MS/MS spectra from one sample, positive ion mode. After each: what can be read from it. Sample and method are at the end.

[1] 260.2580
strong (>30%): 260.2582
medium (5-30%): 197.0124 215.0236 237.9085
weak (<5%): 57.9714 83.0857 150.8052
Unknown. Retention time: 132 s.

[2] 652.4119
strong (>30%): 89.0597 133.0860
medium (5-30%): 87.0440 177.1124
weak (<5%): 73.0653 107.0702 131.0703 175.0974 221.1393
[M+NH4]+ of C28H58O15. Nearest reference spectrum HO-PEG14-OH, OCCOCCOCCOCCOCCOCCOCCOCCOCCOCCOCCOCCOCCOCCO; the fit is partial, so an isomer is as likely. Retention time: 132 s.

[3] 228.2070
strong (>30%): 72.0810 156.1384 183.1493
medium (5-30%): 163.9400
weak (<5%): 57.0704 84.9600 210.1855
The ion is C12H26N3O+. Confidence 0.92. Retention time: 151 s.

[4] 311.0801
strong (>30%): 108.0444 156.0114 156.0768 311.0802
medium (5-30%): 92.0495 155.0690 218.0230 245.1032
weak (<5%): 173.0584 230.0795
Fragments: 245.1032 C12H13N4O2+, 218.0230 C6H8N3O4S+, 156.0768 C6H10N3O2+, 156.0114 C6H6NO2S+, 108.0444 C6H6NO+, 92.0495 C6H6N+. Level 2: Sulfadimethoxine | C12H14N4O4S | [M+H]+ | COc1cc(NS(=O)(=O)c2ccc(N)cc2)nc(OC)n1 Could also be Sulfadoxine (COc1ncnc(NS(=O)(=O)c2ccc(N)cc2)c1OC). Retention time: 154 s.

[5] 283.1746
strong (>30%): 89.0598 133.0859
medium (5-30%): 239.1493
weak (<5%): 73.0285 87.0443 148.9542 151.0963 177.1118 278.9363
[M+H]+ of Hexaethylene glycol (C12H26O7); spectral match. OCCOCCOCCOCCOCCOCCO Isomers are not excluded. Class: Organooxygen compounds. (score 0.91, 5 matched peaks). Retention time: 166 s.

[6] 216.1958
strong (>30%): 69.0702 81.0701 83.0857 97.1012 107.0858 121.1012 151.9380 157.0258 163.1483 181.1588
The ion is C12H26NO2+. Confidence 1.00. Retention time: 170 s.

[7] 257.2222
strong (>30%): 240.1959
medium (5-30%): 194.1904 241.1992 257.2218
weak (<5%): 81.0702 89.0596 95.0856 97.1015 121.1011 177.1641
Ion C14H29N2O2+, likely [M+H]+ of C14H28N2O2; structure open. Confidence 0.78. Retention time: 173 s.
Chance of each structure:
- tetradecanediamide, NC(=O)CCCCCCCCCCCCC(N)=O as [M+H]+ 0.44
- 13-cyanotridecanoic acid, N#CCCCCCCCCCCCCC(=O)O as [M+NH4]+ 0.07
- none of these 0.49

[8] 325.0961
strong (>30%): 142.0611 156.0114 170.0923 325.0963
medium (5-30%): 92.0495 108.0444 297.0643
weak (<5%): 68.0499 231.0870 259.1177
Ion C13H17N4O4S+, likely [M+H]+ of C13H16N4O4S; structure open. Confidence 1.00. Retention time: 175 s.
Chance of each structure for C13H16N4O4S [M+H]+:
- CCOc1nc(NS(=O)(=O)c2ccc(N)cc2)cc(OC)n1 (in silico) 0.09
- CCOc1cc(NS(=O)(=O)c2ccc(N)cc2)nc(OC)n1 (in silico) 0.05
- CCOc1cc(OC)nc(NS(=O)(=O)c2ccc(N)cc2)n1 (in silico) 0.03
- none of these 0.83

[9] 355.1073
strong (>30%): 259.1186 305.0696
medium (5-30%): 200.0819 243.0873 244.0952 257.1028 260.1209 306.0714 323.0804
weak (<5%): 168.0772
Fragment formulas: 323.0804 C13H15N4O4S+, 305.0696 C13H13N4O3S+, 259.1186 C13H15N4O2+, 257.1028 C13H13N4O2+, 243.0873 C12H11N4O2+, 200.0819 C11H10N3O+. Ion C14H19N4O5S+, likely [M+H]+ of C14H18N4O5S; structure open. Confidence 0.97. Retention time: 176 s.

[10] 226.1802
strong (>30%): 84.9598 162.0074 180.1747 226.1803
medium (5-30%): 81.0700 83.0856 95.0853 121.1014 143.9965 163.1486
The ion is C13H24NO2+. Confidence 1.00. Retention time: 182 s.

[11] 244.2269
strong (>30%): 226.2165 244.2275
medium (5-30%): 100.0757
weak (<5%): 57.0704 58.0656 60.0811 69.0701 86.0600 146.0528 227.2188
Peaks explained: 226.2165 C14H28NO+, 100.0757 C5H10NO+, 86.0600 C4H8NO+, 57.0704 C4H9+. Ion C14H30NO2+, likely [M+H]+ of C14H29NO2; structure open. Confidence 0.95. Retention time: 186 s.

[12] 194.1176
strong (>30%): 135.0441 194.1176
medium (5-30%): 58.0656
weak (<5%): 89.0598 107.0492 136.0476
Ion C11H16NO2+, likely [M]+ of C11H16NO2; structure open. Confidence 0.88. Retention time: 191 s.
Chance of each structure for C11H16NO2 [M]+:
- (4-carboxyphenyl)methyl-trimethylazanium, C[N+](C)(C)Cc1ccc(C(=O)O)cc1 0.57
- (3-carboxyphenyl)methyl-trimethylazanium, C[N+](C)(C)Cc1cccc(C(=O)O)c1 0.06
- none of these 0.37

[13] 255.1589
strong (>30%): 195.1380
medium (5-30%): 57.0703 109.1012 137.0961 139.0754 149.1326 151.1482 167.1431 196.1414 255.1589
Main product ions: 195.1380 C12H19O2+, 139.0754 C8H11O2+, 109.1012 C8H13+. The ion is C14H23O4+. Confidence 0.99. Retention time: 202 s.

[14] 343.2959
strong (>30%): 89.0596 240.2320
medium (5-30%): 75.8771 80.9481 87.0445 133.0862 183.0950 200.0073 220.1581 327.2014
Peaks explained: 240.2320 C15H30NO+, 87.0445 C4H7O2+. The ion is C19H39N2O3+. Class: Carboxylic acids and derivatives. Confidence 1.00. Retention time: 205 s.

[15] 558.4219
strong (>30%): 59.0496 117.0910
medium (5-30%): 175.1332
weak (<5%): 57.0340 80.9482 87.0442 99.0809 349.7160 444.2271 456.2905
Fragments: 175.1332 C9H19O3+, 117.0910 C6H13O2+, 59.0496 C3H7O+, 57.0340 C3H5O+. C27H56O10, seen as [M+NH4]+; assigned to PPG (9), CC(O)COC(C)COC(C)COC(C)COC(C)COC(C)COC(C)COC(C)COC(C)CO. Class: Organooxygen compounds. Confidence 0.96. Retention time: 207 s.
Chance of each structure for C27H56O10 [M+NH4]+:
- PPG (9), CC(O)COC(C)COC(C)COC(C)COC(C)COC(C)COC(C)COC(C)COC(C)CO 0.96
- none of these 0.04

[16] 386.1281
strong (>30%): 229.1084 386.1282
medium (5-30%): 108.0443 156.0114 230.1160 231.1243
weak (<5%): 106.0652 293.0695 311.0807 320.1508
Fragment formulas: 293.0695 C12H13N4O3S+, 231.1243 C12H15N4O+, 229.1084 C12H13N4O+, 156.0114 C6H6NO2S+, 108.0443 C6H6NO+, 106.0652 C7H8N+. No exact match. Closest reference: Sulfapyrazole, Cc1cc(NS(=O)(=O)c2ccc(N)cc2)n(-c2ccccc2)n1 ([M+H]+ 329.1067), shifted by +57.0215 (+C2H3NO). So [M+H]+ of C18H19N5O3S. The link is tentative. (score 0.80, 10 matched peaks). Retention time: 216 s.

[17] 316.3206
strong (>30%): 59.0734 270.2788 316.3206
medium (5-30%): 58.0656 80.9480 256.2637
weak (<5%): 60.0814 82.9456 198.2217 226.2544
The ion is C19H42NO2+. Confidence 0.99. Retention time: 217 s.

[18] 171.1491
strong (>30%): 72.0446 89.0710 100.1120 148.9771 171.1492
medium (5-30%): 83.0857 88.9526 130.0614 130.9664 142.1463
Fragment formulas: 100.1120 C6H14N+, 89.0710 C3H9N2O+. Ion C9H19N2O+, likely [M+H]+ of C9H18N2O; structure open. Confidence 0.90. Retention time: 219 s.
Chance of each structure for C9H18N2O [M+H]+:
- 3-Cyclohexyl-1,1-dimethylurea, CN(C)C(=O)NC1CCCCC1 0.33
- 1-Cyclohexyl-3-ethylurea, CCNC(=O)NC1CCCCC1 0.04
- none of these 0.63

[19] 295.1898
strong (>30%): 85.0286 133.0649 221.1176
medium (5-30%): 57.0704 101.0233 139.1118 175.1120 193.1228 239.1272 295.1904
The ion is C17H27O4+. Confidence 0.99. Retention time: 230 s.

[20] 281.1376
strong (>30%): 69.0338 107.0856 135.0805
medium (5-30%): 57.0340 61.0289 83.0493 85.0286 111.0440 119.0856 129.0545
The ion is C15H21O5+. Confidence 1.00. Retention time: 231 s.
Chance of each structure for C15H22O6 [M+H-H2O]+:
- Cc1ccc(C2OC(CO)C(O)C(C(O)CO)O2)cc1C 0.27
- Cc1ccc(C2OCC(O)C(C(O)C(O)CO)O2)cc1C 0.09
- Cc1ccc(C2OCC(O)C(C(O)C(O)CO)O2)c(C)c1 0.07
- none of these 0.57

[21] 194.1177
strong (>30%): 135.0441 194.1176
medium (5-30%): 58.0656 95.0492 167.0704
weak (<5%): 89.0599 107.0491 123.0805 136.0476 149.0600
The ion is C11H16NO2+. Confidence 0.97. Retention time: 234 s.

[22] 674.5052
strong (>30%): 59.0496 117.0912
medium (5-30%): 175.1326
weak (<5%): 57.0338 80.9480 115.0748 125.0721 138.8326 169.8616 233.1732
C33H68O12, seen as [M+NH4]+; assigned to PPG (11), CC(O)COC(C)COC(C)COC(C)COC(C)COC(C)COC(C)COC(C)COC(C)COC(C)COC(C)CO. Class: Organooxygen compounds. Confidence 0.94. Retention time: 234 s.
Chance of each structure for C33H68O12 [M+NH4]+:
- PPG (11), CC(O)COC(C)COC(C)COC(C)COC(C)COC(C)COC(C)COC(C)COC(C)COC(C)COC(C)CO 0.94
- none of these 0.06

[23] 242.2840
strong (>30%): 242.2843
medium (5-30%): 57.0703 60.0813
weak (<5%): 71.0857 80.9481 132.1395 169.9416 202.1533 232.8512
The ion is C16H36N+. Class: Organonitrogen compounds. Confidence 1.00. Retention time: 235 s.
Chance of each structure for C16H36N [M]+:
- trimethyl(tridecyl)azanium, CCCCCCCCCCCCC[N+](C)(C)C 0.48
- none of these 0.52

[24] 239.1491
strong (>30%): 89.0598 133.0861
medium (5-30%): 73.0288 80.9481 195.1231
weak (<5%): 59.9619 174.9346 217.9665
Main product ions: 133.0861 C6H13O3+, 89.0598 C4H9O2+. C10H22O6, seen as [M+H]+; assigned to pentaethylene glycol, OCCOCCOCCOCCOCCO. Class: Organooxygen compounds. Confidence 0.91. Retention time: 240 s.
Chance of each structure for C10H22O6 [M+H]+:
- pentaethylene glycol, OCCOCCOCCOCCOCCO 0.91
- none of these 0.09

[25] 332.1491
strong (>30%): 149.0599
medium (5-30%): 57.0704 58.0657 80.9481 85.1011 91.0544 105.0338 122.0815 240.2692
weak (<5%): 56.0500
Ion C18H22NO5+, likely [M+NH4]+ of C18H18O5; structure open. Confidence 0.95. Retention time: 244 s.
Chance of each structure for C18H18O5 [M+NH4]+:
- Diethylene glycol dibenzoate, O=C(OCCOCCOC(=O)c1ccccc1)c1ccccc1 0.31
- 2-phenyl-2-[(2-phenyl-1,3-dioxolan-2-yl)oxy]-1,3-dioxolane, c1ccc(C2(OC3(c4ccccc4)OCCO3)OCCO2)cc1 0.04
- none of these 0.65

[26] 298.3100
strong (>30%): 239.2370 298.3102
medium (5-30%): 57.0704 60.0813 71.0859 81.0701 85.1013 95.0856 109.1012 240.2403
Peaks explained: 239.2370 C16H31O+, 95.0856 C7H11+, 60.0813 C3H10N+. Ion C19H40NO+, likely [M]+ of C19H40NO; structure open. Confidence 0.76. Retention time: 245 s.
Chance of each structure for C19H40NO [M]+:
- CCCCCCCCCCCCC(=O)CCC[N+](C)(C)C (in silico) 0.15
- trimethyl(5-oxohexadecyl)azanium, CCCCCCCCCCCC(=O)CCCC[N+](C)(C)C 0.05
- none of these 0.80

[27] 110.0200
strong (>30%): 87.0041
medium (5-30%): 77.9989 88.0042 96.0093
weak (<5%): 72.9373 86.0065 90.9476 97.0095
No annotation. Retention time: 278 s.

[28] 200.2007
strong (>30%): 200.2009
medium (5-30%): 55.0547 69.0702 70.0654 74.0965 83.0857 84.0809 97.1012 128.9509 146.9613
Fragments: 84.0809 C5H10N+, 70.0654 C4H8N+, 69.0702 C5H9+. Ion C12H26NO+, likely [M+H]+ of C12H25NO; structure open. Confidence 0.98. Retention time: 294 s.

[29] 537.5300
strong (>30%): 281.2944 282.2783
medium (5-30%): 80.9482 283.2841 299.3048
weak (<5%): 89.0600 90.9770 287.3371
Not annotated. Retention time: 297 s.

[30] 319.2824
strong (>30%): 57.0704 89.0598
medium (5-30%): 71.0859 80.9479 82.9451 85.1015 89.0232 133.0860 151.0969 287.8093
Fragments: 151.0969 C6H15O4+, 85.1015 C6H13+, 71.0859 C5H11+, 57.0704 C4H9+. C18H38O4, [M+H]+: Triethylene Glycol Monododecyl Ether or an isomer (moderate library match). CCCCCCCCCCCCOCCOCCOCCO The spectrum does not place double bonds or branches. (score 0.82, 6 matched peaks). Retention time: 298 s.

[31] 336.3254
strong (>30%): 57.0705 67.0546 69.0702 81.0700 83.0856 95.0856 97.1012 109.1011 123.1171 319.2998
Assigned ions: 95.0856 C7H11+, 81.0700 C6H9+, 69.0702 C5H9+. The ion is C22H42NO+. Confidence 0.99. Retention time: 301 s.

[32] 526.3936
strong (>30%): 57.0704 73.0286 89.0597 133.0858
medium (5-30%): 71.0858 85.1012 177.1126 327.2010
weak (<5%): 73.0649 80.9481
Ion C26H56NO9+, likely [M+NH4]+ of C26H52O9; structure open. Class: Carboxylic acids and derivatives. Confidence 0.96. Retention time: 302 s.
Chance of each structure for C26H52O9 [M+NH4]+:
- CCCCCCCCCCCOCCOCCOCCOCCOCCOCCOCCOC=O (in silico) 0.09
- CCCCCCCCCCCC(=O)OCCOCCOCCOCCOCCOCCOCCO 0.06
- none of these 0.85

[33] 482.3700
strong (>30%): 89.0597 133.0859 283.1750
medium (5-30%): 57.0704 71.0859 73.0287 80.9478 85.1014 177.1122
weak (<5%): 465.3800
Ion C24H52NO8+, likely [M+NH4]+ of C24H48O8; structure open. Class: Carboxylic acids and derivatives. Confidence 0.95. Retention time: 304 s.
Chance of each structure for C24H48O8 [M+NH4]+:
- CCCCCCCCCCCOCCOCCOCCOCCOCCOCCOC=O (in silico) 0.06
- CCCCCCCCCCCC(=O)OCCOCCOCCOCCOCCOCCO 0.04
- none of these 0.90

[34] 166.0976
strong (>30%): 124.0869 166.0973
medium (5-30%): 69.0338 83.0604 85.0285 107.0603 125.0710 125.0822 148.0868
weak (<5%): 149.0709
Fragment formulas: 148.0868 C8H10N3+, 125.0710 C6H9N2O+, 124.0869 C6H10N3+, 107.0603 C6H7N2+, 83.0604 C4H7N2+, 69.0338 C4H5O+. Ion C8H12N3O+, likely [M+H]+ of C8H11N3O; structure open. Confidence 0.86. Retention time: 311 s.
Chance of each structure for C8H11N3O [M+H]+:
- N-(2,5-dimethylpyrimidin-4-yl)acetamide, CC(=O)Nc1nc(C)ncc1C (in silico) 0.09
- CC(=O)Nc1cnc(C)nc1C (in silico) 0.04
- CC(=O)Nc1nc(C)cnc1C (in silico) 0.04
- none of these 0.83

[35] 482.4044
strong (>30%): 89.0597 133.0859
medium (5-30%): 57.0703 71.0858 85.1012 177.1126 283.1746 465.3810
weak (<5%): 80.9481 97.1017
Ion C25H56NO7+, likely [M+NH4]+ of C25H52O7; structure open. Class: Organooxygen compounds. Confidence 0.99. Retention time: 311 s.
Chance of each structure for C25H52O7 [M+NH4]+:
- CCCCCCCCCCCCCOCCOCCOCCOCCOCCOCCO 0.30
- CC(C)CCCCCCCCCCOCCOCCOCCOCCOCCOCCO 0.11
- none of these 0.59

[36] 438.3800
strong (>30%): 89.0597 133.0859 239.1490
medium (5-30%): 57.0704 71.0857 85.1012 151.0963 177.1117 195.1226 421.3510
Ion C23H52NO6+, likely [M+NH4]+ of C23H48O6; structure open. Class: Organooxygen compounds. Confidence 0.98. Retention time: 311 s.
Chance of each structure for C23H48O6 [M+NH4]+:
- 2-[2-[2-[2-(2-tridecoxyethoxy)ethoxy]ethoxy]ethoxy]ethanol, CCCCCCCCCCCCCOCCOCCOCCOCCOCCO 0.30
- none of these 0.70

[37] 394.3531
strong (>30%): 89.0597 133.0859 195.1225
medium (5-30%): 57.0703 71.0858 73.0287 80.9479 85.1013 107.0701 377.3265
Ion C21H48NO5+, likely [M+NH4]+ of C21H44O5; structure open. Class: Organooxygen compounds. Confidence 0.98. Retention time: 314 s.
Chance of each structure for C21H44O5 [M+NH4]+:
- 2-[2-[2-(2-tridecoxyethoxy)ethoxy]ethoxy]ethanol, CCCCCCCCCCCCCOCCOCCOCCOCCO 0.30
- 2-[2-[2-[2-(11-methyldodecoxy)ethoxy]ethoxy]ethoxy]ethanol, CC(C)CCCCCCCCCCOCCOCCOCCOCCO 0.05
- none of these 0.65

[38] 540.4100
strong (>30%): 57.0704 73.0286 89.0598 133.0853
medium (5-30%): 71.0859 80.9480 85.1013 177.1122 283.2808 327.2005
Ion C27H58NO9+, likely [M+NH4]+ of C27H54O9; structure open. Class: Carboxylic acids and derivatives. Confidence 0.97. Retention time: 316 s.
Chance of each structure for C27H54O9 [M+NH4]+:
- CCCCCCCCCCCCOCCOCCOCCOCCOCCOCCOCCOC=O (in silico) 0.18
- none of these 0.82

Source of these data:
Source given for the study: environmental samples
MS platform: Q Exactive
Preparation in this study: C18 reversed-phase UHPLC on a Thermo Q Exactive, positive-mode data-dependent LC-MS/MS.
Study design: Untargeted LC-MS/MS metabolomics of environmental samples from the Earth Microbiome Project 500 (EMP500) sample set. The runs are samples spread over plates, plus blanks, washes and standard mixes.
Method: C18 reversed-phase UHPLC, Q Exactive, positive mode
Study: EMP 500 Metabolomics
Accession: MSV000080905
